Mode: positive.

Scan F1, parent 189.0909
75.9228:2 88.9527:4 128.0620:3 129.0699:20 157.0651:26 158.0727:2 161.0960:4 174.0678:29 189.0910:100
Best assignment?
The ion is C12H13O2+. Likely class: Naphthalenes. Confidence 1.00. Retention time: 156 s.
Annotated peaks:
189.0910 precursor
174.0678 C11H10O2+•
161.0960 C11H13O+
157.0651 C11H9O+
129.0699 C10H9+
128.0620 C10H8+•

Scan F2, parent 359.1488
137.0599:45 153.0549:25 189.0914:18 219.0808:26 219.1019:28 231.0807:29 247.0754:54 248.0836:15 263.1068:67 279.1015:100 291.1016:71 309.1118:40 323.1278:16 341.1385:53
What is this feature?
The ion is C20H23O6+. Confidence 1.00. Retention time: 156 s.
Annotated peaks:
341.1385 C20H21O5+
323.1278 C20H19O4+
309.1118 C19H17O4+
291.1016 C19H15O3+
279.1015 C18H15O3+
263.1068 C18H15O2+
248.0836 C17H12O2+•
247.0754 C17H11O2+
231.0807 C17H11O+
219.1019 C13H15O3+
189.0914 C12H13O2+
153.0549 C8H9O3+
137.0599 C8H9O2+
Chance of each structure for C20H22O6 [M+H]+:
pinoresinol, COc1cc(C2OCC3C(c4ccc(O)c(OC)c4)OCC23)ccc1O: 0.22
Dehydrodiconiferyl alcohol, COc1cc(C2Oc3c(OC)cc(C=CCO)cc3C2CO)ccc1O: 0.10
Negundin B, COc1cc(C2c3cc(O)c(OC)cc3C=C(CO)C2CO)ccc1O: 0.06
other: 0.62

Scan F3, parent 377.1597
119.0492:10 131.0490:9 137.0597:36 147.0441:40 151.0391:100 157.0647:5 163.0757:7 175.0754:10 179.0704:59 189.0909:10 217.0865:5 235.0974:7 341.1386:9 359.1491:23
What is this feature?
The ion is C20H25O7+. Confidence 0.99. Retention time: 151 s.
Annotated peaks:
359.1491 C20H23O6+
341.1386 C20H21O5+
235.0974 C13H15O4+
217.0865 C13H13O3+
189.0909 C12H13O2+
179.0704 C10H11O3+
175.0754 C11H11O2+
163.0757 C10H11O2+
157.0647 C11H9O+
151.0391 C8H7O3+
147.0441 C9H7O2+
137.0597 C8H9O2+
131.0490 C9H7O+
119.0492 C8H7O+

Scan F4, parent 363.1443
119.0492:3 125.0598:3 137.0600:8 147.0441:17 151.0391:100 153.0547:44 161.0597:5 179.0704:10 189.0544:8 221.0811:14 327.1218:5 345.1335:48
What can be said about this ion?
The ion is C19H23O7+. Confidence 0.99. Retention time: 161 s.
Annotated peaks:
345.1335 C19H21O6+
327.1218 C19H19O5+
221.0811 C12H13O4+
189.0544 C11H9O3+
179.0704 C10H11O3+
161.0597 C10H9O2+
153.0547 C8H9O3+
151.0391 C8H7O3+
147.0441 C9H7O2+
137.0600 C8H9O2+

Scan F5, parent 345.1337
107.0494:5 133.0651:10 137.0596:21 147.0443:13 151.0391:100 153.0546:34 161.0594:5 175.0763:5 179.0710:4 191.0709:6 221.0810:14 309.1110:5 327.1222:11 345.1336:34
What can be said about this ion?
The ion is C19H21O6+. Confidence 0.99. Co-elutes with F4, which gives this ion as a fragment: possibly formed in the source. Retention time: 161 s.
Annotated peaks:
345.1336 precursor
327.1222 C19H19O5+
221.0810 C12H13O4+
191.0709 C11H11O3+
179.0710 C10H11O3+
175.0763 C11H11O2+
161.0594 C10H9O2+
153.0546 C8H9O3+
151.0391 C8H7O3+
147.0443 C9H7O2+
137.0596 C8H9O2+
133.0651 C9H9O+
107.0494 C7H7O+

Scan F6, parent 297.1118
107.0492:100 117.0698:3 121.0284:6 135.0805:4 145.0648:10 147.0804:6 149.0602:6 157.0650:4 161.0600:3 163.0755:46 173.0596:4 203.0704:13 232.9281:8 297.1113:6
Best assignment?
The ion is C18H17O4+. Confidence 0.97. Retention time: 159 s.
Annotated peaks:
297.1113 precursor
203.0704 C12H11O3+
163.0755 C10H11O2+
149.0602 C9H9O2+
147.0804 C10H11O+
145.0648 C10H9O+
135.0805 C9H11O+
121.0284 C7H5O2+
107.0492 C7H7O+

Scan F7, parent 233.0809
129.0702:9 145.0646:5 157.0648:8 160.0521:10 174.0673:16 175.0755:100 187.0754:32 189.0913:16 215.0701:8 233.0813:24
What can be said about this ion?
The ion is C13H13O4+. May be an in-source fragment. Confidence 1.00. Retention time: 167 s.
Annotated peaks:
233.0813 precursor
215.0701 C13H11O3+
189.0913 C12H13O2+
187.0754 C12H11O2+
175.0755 C11H11O2+
174.0673 C11H10O2+•
160.0521 C10H8O2+•
157.0648 C11H9O+
145.0646 C10H9O+
129.0702 C10H9+

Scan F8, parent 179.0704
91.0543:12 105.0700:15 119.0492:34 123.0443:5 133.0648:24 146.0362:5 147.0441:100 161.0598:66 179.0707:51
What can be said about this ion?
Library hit: Coniferyl aldehyde; C10H10O3; [M+H]+; COc1cc(C=CC=O)ccc1O. Retention time: 160 s.
Annotated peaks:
179.0707 precursor
161.0598 C10H9O2+
147.0441 C9H7O2+ coumaroyl acylium
133.0648 C9H9O+
123.0443 C7H7O2+
119.0492 C8H7O+
105.0700 C8H9+
91.0543 C7H7+ benzyl/tropylium

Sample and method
Organism: Cucumis melo
Acquired on: Q Exactive
Treatment: Bacillus FZB42
Material: root
Data set: bacterized plants
